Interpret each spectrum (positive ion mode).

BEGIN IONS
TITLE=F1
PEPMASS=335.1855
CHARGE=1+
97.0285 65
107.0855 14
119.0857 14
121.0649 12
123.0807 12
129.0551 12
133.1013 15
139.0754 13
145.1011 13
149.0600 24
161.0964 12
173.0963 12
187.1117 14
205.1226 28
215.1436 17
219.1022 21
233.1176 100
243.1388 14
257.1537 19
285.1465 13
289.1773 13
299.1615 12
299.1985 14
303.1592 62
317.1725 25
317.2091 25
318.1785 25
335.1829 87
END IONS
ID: No confident match or formula. Eluted at 8.6 min.

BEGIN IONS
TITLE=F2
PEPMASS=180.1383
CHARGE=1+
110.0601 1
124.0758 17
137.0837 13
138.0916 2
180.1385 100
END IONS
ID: Ion formula C11H18NO+; adduct and structure open. Confidence 1.00. Eluted at 8.6 min.
Fragment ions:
  110.0601 C6H8NO+ (loss of C5H10)
  124.0758 C7H10NO+ (loss of C4H8)
  137.0837 C8H11NO+•
  138.0916 C8H12NO+ (loss of C3H6)
  180.1385 C11H18NO+ (precursor)

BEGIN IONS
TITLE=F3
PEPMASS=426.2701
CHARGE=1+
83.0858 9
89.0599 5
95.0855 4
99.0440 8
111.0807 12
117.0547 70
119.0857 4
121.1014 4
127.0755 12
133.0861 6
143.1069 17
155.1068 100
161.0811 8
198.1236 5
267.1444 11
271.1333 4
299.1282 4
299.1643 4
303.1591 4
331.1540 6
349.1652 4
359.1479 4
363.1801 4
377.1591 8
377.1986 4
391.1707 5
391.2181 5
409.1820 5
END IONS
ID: Ion C19H40NO9+, likely [M+NH4]+ of C19H36O9; structure open. Confidence 0.95. Eluted at 8.6 min.
Fragment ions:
  83.0858 C6H11+
  89.0599 C4H9O2+
  99.0440 C5H7O2+
  111.0807 C7H11O+
  117.0547 C5H9O3+
  127.0755 C7H11O2+
  133.0861 C6H13O3+
  143.1069 C8H15O2+
  155.1068 C9H15O2+
  161.0811 C7H13O4+
  267.1444 C11H23O7+ (loss of C8H17NO2)

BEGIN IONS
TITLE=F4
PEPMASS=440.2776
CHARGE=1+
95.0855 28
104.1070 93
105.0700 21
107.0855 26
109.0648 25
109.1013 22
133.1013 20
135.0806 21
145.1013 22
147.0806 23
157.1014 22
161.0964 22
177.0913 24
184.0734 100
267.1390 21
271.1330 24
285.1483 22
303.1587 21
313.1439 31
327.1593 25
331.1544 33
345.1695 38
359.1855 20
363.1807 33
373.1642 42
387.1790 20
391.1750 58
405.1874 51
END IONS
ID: lysophosphatidylcholine; LPC 12:0; C20H42NO7P; [M+H]+. Eluted at 8.6 min.
Fragment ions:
  95.0855 C7H11+
  104.1070 C5H14NO+
  105.0700 C8H9+
  107.0855 C8H11+
  109.0648 C7H9O+
  109.1013 C8H13+
  133.1013 C10H13+
  135.0806 C9H11O+
  145.1013 C11H13+
  147.0806 C10H11O+
  157.1014 C12H13+
  161.0964 C11H13O+
  177.0913 C11H13O2+
  184.0734 C5H15NO4P+

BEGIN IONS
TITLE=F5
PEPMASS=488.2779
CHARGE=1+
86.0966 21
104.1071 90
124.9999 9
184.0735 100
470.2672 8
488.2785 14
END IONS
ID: [M+H]+ of LPC 16:4, C24H42NO7P (rule-based lipid annotation). Double-bond position and branching are not determined. Eluted at 8.6 min.
Fragment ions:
  86.0966 C5H12N+
  104.1071 C5H14NO+
  124.9999 C2H6O4P+
  184.0735 C5H15NO4P+
  470.2672 C24H41NO6P+ (loss of H2O)
  488.2785 C24H43NO7P+ (precursor)

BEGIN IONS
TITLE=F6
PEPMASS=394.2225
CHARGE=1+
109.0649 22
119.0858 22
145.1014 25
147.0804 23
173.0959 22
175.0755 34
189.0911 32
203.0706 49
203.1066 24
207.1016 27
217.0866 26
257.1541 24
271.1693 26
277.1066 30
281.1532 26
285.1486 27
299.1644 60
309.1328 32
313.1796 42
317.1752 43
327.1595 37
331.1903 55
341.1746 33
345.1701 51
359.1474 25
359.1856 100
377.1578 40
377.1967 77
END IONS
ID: Ion C21H32NO6+, likely [M+NH4]+ of C21H28O6; structure open. Confidence 0.94. Eluted at 8.5 min.
Fragment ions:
  109.0649 C7H9O+
  119.0858 C9H11+
  145.1014 C11H13+
  147.0804 C10H11O+
  173.0959 C12H13O+
  175.0755 C11H11O2+
  189.0911 C12H13O2+
  203.0706 C12H11O3+ (loss of C9H21NO3)
  203.1066 C13H15O2+ (loss of C8H17NO4)
  207.1016 C12H15O3+ (loss of C9H17NO3)
  217.0866 C13H13O3+ (loss of C8H19NO3)
  257.1541 C17H21O2+ (loss of C4H11NO4)
  271.1693 C18H23O2+ (loss of C3H9NO4)
  277.1066 C15H17O5+ (loss of C6H15NO)
  281.1532 C19H21O2+ (loss of C2H11NO4)
  285.1486 C18H21O3+ (loss of C3H11NO3)
  299.1644 C19H23O3+ (loss of C2H9NO3)
  309.1328 C16H21O6+ (loss of C5H11N)
  313.1796 C20H25O3+ (loss of CH7NO3)
  317.1752 C19H25O4+ (loss of C2H7NO2)
  327.1595 C20H23O4+ (loss of CH9NO2)
  331.1903 C20H27O4+ (loss of CH5NO2)
  341.1746 C21H25O4+ (loss of 2 H2O + NH3)
  345.1701 C20H25O5+ (loss of CH7NO)
  359.1856 C21H27O5+ (loss of H2O + NH3)
  377.1967 C21H29O6+ (loss of NH3)

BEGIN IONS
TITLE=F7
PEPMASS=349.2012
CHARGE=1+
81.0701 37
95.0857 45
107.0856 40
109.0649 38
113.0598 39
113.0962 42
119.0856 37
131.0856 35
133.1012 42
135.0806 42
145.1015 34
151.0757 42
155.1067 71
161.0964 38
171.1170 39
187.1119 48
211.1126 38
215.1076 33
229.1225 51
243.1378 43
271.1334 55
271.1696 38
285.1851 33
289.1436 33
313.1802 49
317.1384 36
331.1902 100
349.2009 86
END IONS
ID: Ion formula C20H29O5+; adduct and structure open. Confidence 0.99. Eluted at 8.6 min.
Fragment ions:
  81.0701 C6H9+
  95.0857 C7H11+
  107.0856 C8H11+
  109.0649 C7H9O+
  113.0598 C6H9O2+
  113.0962 C7H13O+
  119.0856 C9H11+
  131.0856 C10H11+
  133.1012 C10H13+
  135.0806 C9H11O+
  145.1015 C11H13+
  151.0757 C9H11O2+ (loss of C11H18O3)
  155.1067 C9H15O2+ (loss of C11H14O3)
  161.0964 C11H13O+ (loss of C9H16O4)
  171.1170 C13H15+ (loss of C7H14O5)
  187.1119 C13H15O+ (loss of C7H14O4)
  215.1076 C14H15O2+ (loss of C6H14O3)
  229.1225 C15H17O2+ (loss of C5H12O3)
  243.1378 C16H19O2+ (loss of C4H10O3)
  271.1334 C17H19O3+ (loss of C3H10O2)
  271.1696 C18H23O2+ (loss of C2H6O3)
  285.1851 C19H25O2+ (loss of CH2O2 + H2O)
  289.1436 C17H21O4+ (loss of C3H8O)
  313.1802 C20H25O3+ (loss of 2 H2O)
  331.1902 C20H27O4+ (loss of H2O)
  349.2009 C20H29O5+ (precursor)

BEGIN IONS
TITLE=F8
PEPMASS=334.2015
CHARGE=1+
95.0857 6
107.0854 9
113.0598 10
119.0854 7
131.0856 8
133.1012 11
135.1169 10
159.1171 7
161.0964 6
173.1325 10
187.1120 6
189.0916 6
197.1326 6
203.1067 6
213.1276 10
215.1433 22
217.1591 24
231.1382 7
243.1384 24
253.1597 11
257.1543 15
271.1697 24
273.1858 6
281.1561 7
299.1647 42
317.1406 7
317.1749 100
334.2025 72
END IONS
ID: Ion C19H28NO4+, likely [M+NH4]+ of C19H24O4; structure open. Confidence 0.91. Eluted at 8.6 min.
Fragment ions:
  95.0857 C7H11+
  107.0854 C8H11+
  113.0598 C6H9O2+
  119.0854 C9H11+
  131.0856 C10H11+
  133.1012 C10H13+
  135.1169 C10H15+ (loss of C9H13NO4)
  159.1171 C12H15+ (loss of C7H13NO4)
  161.0964 C11H13O+ (loss of C8H15NO3)
  173.1325 C13H17+ (loss of C6H11NO4)
  187.1120 C13H15O+ (loss of C6H13NO3)
  189.0916 C12H13O2+ (loss of C7H15NO2)
  197.1326 C15H17+ (loss of C4H11NO4)
  203.1067 C13H15O2+ (loss of C6H13NO2)
  213.1276 C15H17O+ (loss of C4H11NO3)
  215.1433 C15H19O+ (loss of C4H9NO3)
  217.1591 C15H21O+ (loss of C4H7NO3)
  231.1382 C15H19O2+ (loss of C4H9NO2)
  243.1384 C16H19O2+ (loss of C3H9NO2)
  253.1597 C18H21O+ (loss of CH7NO3)
  257.1543 C17H21O2+ (loss of C2H7NO2)
  271.1697 C18H23O2+ (loss of CH5NO2)
  273.1858 C18H25O2+ (loss of CH3NO2)
  299.1647 C19H23O3+ (loss of H2O + NH3)
  317.1749 C19H25O4+ (loss of NH3)
  334.2025 C19H28NO4+ (precursor)

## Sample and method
Source given for the study: Ocean Environmental Samples
Acquired on: Q Exactive
Sample metadata: method: Q Exactive
Dataset: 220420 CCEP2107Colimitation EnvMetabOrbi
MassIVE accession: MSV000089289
